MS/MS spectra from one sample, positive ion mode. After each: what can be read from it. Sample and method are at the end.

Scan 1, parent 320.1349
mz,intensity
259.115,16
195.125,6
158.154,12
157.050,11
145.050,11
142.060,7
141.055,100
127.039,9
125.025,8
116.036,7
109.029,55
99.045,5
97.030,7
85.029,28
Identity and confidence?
Likely formula C13H18O8 ([M+NH4]+, ion C13H22NO8+). Eluted at 0.6 min.
Assigned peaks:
85.029 = C4H5O2+
109.029 = C6H5O2+
127.039 = C6H7O3+ (loss of C7H15NO5)
141.055 = C7H9O3+ (loss of C6H13NO5)
145.050 = C6H9O4+ (loss of C7H13NO4)
157.050 = C7H9O4+ (loss of C6H13NO4)
158.154 = C9H20NO+ (loss of C4H2O7)
Ranked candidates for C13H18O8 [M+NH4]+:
Methoxybenzenediol + O-Hex, COc1cc(O)ccc1OC1OC(CO)C(O)C(O)C1O 26%
COc1cc(O)cc(OC2OC(CO)C(O)C(O)C2O)c1 13%
Tachioside, COc1cc(OC2OC(CO)C(O)C(O)C2O)ccc1O 12%
COc1ccc(O)c(OC2OC(CO)C(O)C(O)C2O)c1 7%
COc1c(O)cccc1OC1OC(CO)C(O)C(O)C1O 6%
none of these 36%

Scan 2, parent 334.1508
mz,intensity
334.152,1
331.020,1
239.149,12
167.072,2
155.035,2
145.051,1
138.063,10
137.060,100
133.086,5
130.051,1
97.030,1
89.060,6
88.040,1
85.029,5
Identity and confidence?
Likely formula C14H20O8 ([M+NH4]+, ion C14H24NO8+). Eluted at 0.6 min.
Assigned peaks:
85.029 = C4H5O2+
89.060 = C4H9O2+
137.060 = C8H9O2+ (loss of C6H15NO6)
334.152 = precursor
Ranked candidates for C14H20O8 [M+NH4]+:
vanilloloside, COc1cc(CO)ccc1OC1OC(CO)C(O)C(O)C1O 12%
none of these 88%

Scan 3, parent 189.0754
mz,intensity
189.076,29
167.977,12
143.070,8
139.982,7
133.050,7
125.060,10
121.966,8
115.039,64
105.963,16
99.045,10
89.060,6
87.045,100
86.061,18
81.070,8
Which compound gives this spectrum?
Composition C8H13O5+; not identified further. Eluted at 0.6 min.
Assigned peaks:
81.070 = C6H9+ (loss of C2H4O5)
87.045 = C4H7O2+ (loss of C4H6O3)
89.060 = C4H9O2+ (loss of C4H4O3)
99.045 = C5H7O2+ (loss of C3H6O3)
115.039 = C5H7O3+ (loss of C3H6O2)
125.060 = C7H9O2+ (loss of CH2O2 + H2O)
133.050 = C5H9O4+ (loss of C3H4O)
143.070 = C7H11O3+ (loss of CH2O2)
189.076 = precursor

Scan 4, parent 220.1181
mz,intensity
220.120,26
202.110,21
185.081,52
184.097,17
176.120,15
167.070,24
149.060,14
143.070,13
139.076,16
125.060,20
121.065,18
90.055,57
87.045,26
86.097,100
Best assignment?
Best ion formula, uncertain: C9H18NO5+. Eluted at 0.7 min.
Assigned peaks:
86.097 = C5H12N+ (loss of C4H6O5)
87.045 = C4H7O2+ (loss of C5H11NO3)
90.055 = C3H8NO2+ (loss of C6H10O3)
121.065 = C8H9O+ (loss of CH9NO4)
125.060 = C7H9O2+ (loss of C2H9NO3)
139.076 = C8H11O2+ (loss of CH7NO3)
143.070 = C7H11O3+ (loss of C2H7NO2)
149.060 = C9H9O2+ (loss of H9NO3)
167.070 = C9H11O3+ (loss of 2 H2O + NH3)
184.097 = C9H14NO3+ (loss of 2 H2O)
185.081 = C9H13O4+ (loss of H2O + NH3)
220.120 = precursor

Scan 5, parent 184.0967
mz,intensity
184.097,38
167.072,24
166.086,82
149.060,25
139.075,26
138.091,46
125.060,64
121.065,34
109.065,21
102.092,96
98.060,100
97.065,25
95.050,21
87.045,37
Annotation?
Composition C9H14NO3+; not identified further. Eluted at 0.8 min.
Assigned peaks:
87.045 = C4H7O2+ (loss of C5H7NO)
95.050 = C6H7O+ (loss of C3H7NO2)
97.065 = C6H9O+ (loss of C3H5NO2)
98.060 = C5H8NO+ (loss of C4H6O2)
102.092 = C5H12NO+ (loss of C4H2O2)
109.065 = C7H9O+ (loss of C2H5NO2)
121.065 = C8H9O+ (loss of CH5NO2)
125.060 = C7H9O2+ (loss of C2H5NO)
138.091 = C8H12NO+ (loss of CH2O2)
139.075 = C8H11O2+ (loss of CH3NO)
149.060 = C9H9O2+ (loss of H2O + NH3)
166.086 = C9H12NO2+ (loss of H2O)
184.097 = precursor

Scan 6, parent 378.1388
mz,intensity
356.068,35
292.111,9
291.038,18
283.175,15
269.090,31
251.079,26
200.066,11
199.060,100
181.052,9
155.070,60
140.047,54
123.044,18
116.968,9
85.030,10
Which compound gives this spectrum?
Composition C15H24NO10+; not identified further. Eluted at 0.8 min.
Assigned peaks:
123.044 = C7H7O2+
140.047 = C7H8O3+•
155.070 = C8H11O3+
199.060 = C9H11O5+ (loss of C6H13NO5)
251.079 = C12H13NO5+•
269.090 = C12H15NO6+•

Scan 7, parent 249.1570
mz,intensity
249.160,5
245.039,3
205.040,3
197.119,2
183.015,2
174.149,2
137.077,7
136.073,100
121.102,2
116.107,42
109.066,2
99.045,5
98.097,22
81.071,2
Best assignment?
Composition C12H22N2NaO2+; not identified further. Eluted at 1.1 min.
Assigned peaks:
98.097 = C6H12N+ (loss of C6H10NNaO2)
116.107 = C6H14NO+ (loss of C6H8NNaO)
136.073 = C6H11NNaO+ (loss of C6H11NO)
249.160 = precursor

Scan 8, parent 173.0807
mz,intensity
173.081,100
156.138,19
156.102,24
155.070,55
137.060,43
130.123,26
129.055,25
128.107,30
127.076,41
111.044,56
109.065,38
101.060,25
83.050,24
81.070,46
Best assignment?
Composition C8H13O4+; not identified further. Eluted at 1.4 min.
Assigned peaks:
81.070 = C6H9+ (loss of C2H4O4)
83.050 = C5H7O+ (loss of C3H6O3)
101.060 = C5H9O2+ (loss of C3H4O2)
109.065 = C7H9O+ (loss of CH2O2 + H2O)
111.044 = C6H7O2+ (loss of C2H6O2)
127.076 = C7H11O2+ (loss of CH2O2)
129.055 = C6H9O3+ (loss of C2H4O)
137.060 = C8H9O2+ (loss of 2 H2O)
155.070 = C8H11O3+ (loss of H2O)
173.081 = precursor

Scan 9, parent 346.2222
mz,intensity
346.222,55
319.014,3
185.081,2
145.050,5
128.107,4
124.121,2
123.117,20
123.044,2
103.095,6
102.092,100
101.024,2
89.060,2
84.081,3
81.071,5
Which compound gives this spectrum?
Likely formula C17H31NO6 ([M+H]+, ion C17H32NO6+). Eluted at 1.5 min.
Assigned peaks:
81.071 = C6H9+
102.092 = C5H12NO+
123.117 = C9H15+
128.107 = C7H14NO+
145.050 = C6H9O4+
346.222 = precursor
Ranked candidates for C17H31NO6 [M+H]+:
CC1(C)CC(OC(=O)CCC(=O)OCCO)CC(C)(C)N1CCO (in silico) 16%
CC1(C)CC(OCCOC(=O)CCC(=O)O)CC(C)(C)N1CCO (in silico) 5%
none of these 79%

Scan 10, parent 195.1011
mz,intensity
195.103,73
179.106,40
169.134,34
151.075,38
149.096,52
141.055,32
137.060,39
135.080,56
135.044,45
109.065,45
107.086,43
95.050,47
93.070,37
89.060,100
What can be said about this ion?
Composition C11H15O3+; not identified further. Eluted at 1.5 min.
Assigned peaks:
93.070 = C7H9+ (loss of C4H6O3)
95.050 = C6H7O+ (loss of C5H8O2)
107.086 = C8H11+ (loss of C3H4O3)
109.065 = C7H9O+ (loss of C4H6O2)
135.044 = C8H7O2+ (loss of C3H8O)
137.060 = C8H9O2+ (loss of C3H6O)
141.055 = C7H9O3+ (loss of C4H6)
149.096 = C10H13O+ (loss of CH2O2)
151.075 = C9H11O2+ (loss of C2H4O)
195.103 = precursor

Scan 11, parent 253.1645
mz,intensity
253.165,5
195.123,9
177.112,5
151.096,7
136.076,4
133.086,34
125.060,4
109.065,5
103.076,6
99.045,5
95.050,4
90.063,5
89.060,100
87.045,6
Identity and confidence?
Composition C11H25O6+; not identified further. Likely class: Organooxygen compounds. Eluted at 1.6 min.
Assigned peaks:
87.045 = C4H7O2+ (loss of C7H18O4)
89.060 = C4H9O2+ (loss of C7H16O4)
95.050 = C6H7O+ (loss of C5H18O5)
99.045 = C5H7O2+ (loss of C6H18O4)
103.076 = C5H11O2+ (loss of C6H14O4)
109.065 = C7H9O+ (loss of C4H16O5)
125.060 = C7H9O2+ (loss of C4H16O4)
151.096 = C6H15O4+ (loss of C5H10O2)
195.123 = C8H19O5+ (loss of C3H6O)
253.165 = precursor

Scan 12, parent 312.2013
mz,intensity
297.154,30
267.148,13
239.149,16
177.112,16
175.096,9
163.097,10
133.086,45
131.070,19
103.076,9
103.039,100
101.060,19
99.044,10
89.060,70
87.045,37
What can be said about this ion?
Likely formula C13H26O7 ([M+NH4]+, ion C13H30NO7+). Eluted at 1.7 min.
Assigned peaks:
87.045 = C4H7O2+
89.060 = C4H9O2+
99.044 = C5H7O2+
101.060 = C5H9O2+
103.039 = C4H7O3+
103.076 = C5H11O2+
131.070 = C6H11O3+ (loss of C7H19NO4)
163.097 = C7H15O4+ (loss of C6H15NO3)
239.149 = C10H23O6+ (loss of C3H7NO)

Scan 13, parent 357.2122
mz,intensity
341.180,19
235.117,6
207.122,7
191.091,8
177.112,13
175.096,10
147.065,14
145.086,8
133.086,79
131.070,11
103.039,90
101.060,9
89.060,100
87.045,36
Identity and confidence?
Likely formula C15H32O9 ([M+H]+, ion C15H33O9+). Eluted at 1.8 min.
Assigned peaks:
87.045 = C4H7O2+
89.060 = C4H9O2+
101.060 = C5H9O2+
103.039 = C4H7O3+
131.070 = C6H11O3+
145.086 = C7H13O3+
147.065 = C6H11O4+
175.096 = C8H15O4+ (loss of C7H18O5)
191.091 = C8H15O5+ (loss of C7H18O4)
207.122 = C9H19O5+ (loss of C6H14O4)
341.180 = C14H29O9+ (loss of CH4)
Ranked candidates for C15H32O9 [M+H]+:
1,3-bis[2-[2-(2-hydroxyethoxy)ethoxy]ethoxy]propan-2-ol, OCCOCCOCCOCC(O)COCCOCCOCCO 10%
OCCOCCOCCOCCOCC(O)COCCOCCO (in silico) 7%
none of these 83%

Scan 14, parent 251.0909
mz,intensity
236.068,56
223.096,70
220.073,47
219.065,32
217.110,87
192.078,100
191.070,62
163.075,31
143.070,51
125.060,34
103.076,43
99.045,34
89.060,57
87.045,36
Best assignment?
Composition C13H15O5+; not identified further. Eluted at 1.9 min.
Assigned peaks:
87.045 = C4H7O2+ (loss of C9H8O3)
89.060 = C4H9O2+ (loss of C9H6O3)
99.045 = C5H7O2+ (loss of C8H8O3)
103.076 = C5H11O2+ (loss of C8H4O3)
125.060 = C7H9O2+ (loss of C6H6O3)
143.070 = C7H11O3+ (loss of C6H4O2)
163.075 = C10H11O2+ (loss of C3H4O3)
191.070 = C11H11O3+ (loss of C2H4O2)
192.078 = C11H12O3+•
219.065 = C12H11O4+ (loss of CH4O)
220.073 = C12H12O4+•
223.096 = C12H15O4+ (loss of CO)
236.068 = C12H12O5+•

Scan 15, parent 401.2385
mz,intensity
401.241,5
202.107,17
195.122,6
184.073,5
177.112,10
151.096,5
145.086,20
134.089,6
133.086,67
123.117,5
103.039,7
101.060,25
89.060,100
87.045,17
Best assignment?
Composition C17H37O10+; not identified further. Eluted at 1.9 min.
Assigned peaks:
87.045 = C4H7O2+
89.060 = C4H9O2+
101.060 = C5H9O2+
103.039 = C4H7O3+
123.117 = C9H15+
145.086 = C7H13O3+
151.096 = C6H15O4+
195.122 = C8H19O5+
401.241 = precursor

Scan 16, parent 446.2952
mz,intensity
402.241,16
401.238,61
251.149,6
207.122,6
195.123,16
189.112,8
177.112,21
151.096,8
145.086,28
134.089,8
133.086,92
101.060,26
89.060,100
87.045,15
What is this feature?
Likely formula C19H40O10 ([M+NH4]+, ion C19H44NO10+). Eluted at 1.9 min.
Assigned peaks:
87.045 = C4H7O2+
89.060 = C4H9O2+
101.060 = C5H9O2+
145.086 = C7H13O3+
151.096 = C6H15O4+
189.112 = C9H17O4+
195.123 = C8H19O5+
207.122 = C9H19O5+
401.238 = C17H37O10+ (loss of C2H7N)

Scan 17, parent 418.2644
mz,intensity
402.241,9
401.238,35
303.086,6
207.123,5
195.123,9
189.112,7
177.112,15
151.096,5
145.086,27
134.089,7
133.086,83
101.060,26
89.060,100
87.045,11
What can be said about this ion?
Likely formula C17H36O10 ([M+NH4]+, ion C17H40NO10+). Eluted at 1.9 min.
Assigned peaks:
87.045 = C4H7O2+
89.060 = C4H9O2+
101.060 = C5H9O2+
145.086 = C7H13O3+
151.096 = C6H15O4+
189.112 = C9H17O4+
195.123 = C8H19O5+
207.123 = C9H19O5+
401.238 = C17H37O10+ (loss of NH3)
Ranked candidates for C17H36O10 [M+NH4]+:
OCCOCCOCCOCCOCCOCC(O)COCCOCCO (in silico) 8%
OCCOCCOCCOCCOCC(O)COCCOCCOCCO (in silico) 7%
none of these 85%

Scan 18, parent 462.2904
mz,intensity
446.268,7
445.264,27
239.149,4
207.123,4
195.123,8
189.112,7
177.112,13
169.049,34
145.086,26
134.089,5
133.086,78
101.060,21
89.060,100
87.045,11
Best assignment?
Likely formula C19H40O11 ([M+NH4]+, ion C19H44NO11+). Eluted at 2.0 min.
Assigned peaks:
87.045 = C4H7O2+
89.060 = C4H9O2+
101.060 = C5H9O2+
145.086 = C7H13O3+
169.049 = C8H9O4+
189.112 = C9H17O4+
195.123 = C8H19O5+
207.123 = C9H19O5+
239.149 = C10H23O6+
445.264 = C19H41O11+ (loss of NH3)

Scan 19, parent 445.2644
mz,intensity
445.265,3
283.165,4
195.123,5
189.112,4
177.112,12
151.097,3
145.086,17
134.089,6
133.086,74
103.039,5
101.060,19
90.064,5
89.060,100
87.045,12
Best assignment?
Likely formula C19H40O11 ([M+H]+, ion C19H41O11+). Eluted at 2.0 min.
Assigned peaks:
87.045 = C4H7O2+
89.060 = C4H9O2+
101.060 = C5H9O2+
103.039 = C4H7O3+
145.086 = C7H13O3+
189.112 = C9H17O4+
195.123 = C8H19O5+
445.265 = precursor

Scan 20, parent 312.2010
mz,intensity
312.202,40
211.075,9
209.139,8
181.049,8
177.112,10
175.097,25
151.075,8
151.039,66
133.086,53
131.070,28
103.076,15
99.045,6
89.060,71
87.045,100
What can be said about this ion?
Likely formula C13H26O7 ([M+NH4]+, ion C13H30NO7+). Eluted at 2.1 min.
Assigned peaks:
87.045 = C4H7O2+
89.060 = C4H9O2+
99.045 = C5H7O2+
103.076 = C5H11O2+
131.070 = C6H11O3+ (loss of C7H19NO4)
151.039 = C8H7O3+ (loss of C5H23NO4)
151.075 = C9H11O2+ (loss of C4H19NO5)
209.139 = C9H21O5+ (loss of C4H9NO2)
312.202 = precursor
Ranked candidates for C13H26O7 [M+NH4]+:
COCCOCCOCCOCCOCCC(=O)OC 23%
OCCOCCOCCOCCOCCOCC1CO1 4%
none of these 73%

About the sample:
Source given for the study: environmental samples
Acquired on: Q Exactive
Study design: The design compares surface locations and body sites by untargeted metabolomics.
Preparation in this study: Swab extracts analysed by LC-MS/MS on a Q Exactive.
Material: car surface swab
Area: back
Title: MS Human habitat Group 3
Keywords: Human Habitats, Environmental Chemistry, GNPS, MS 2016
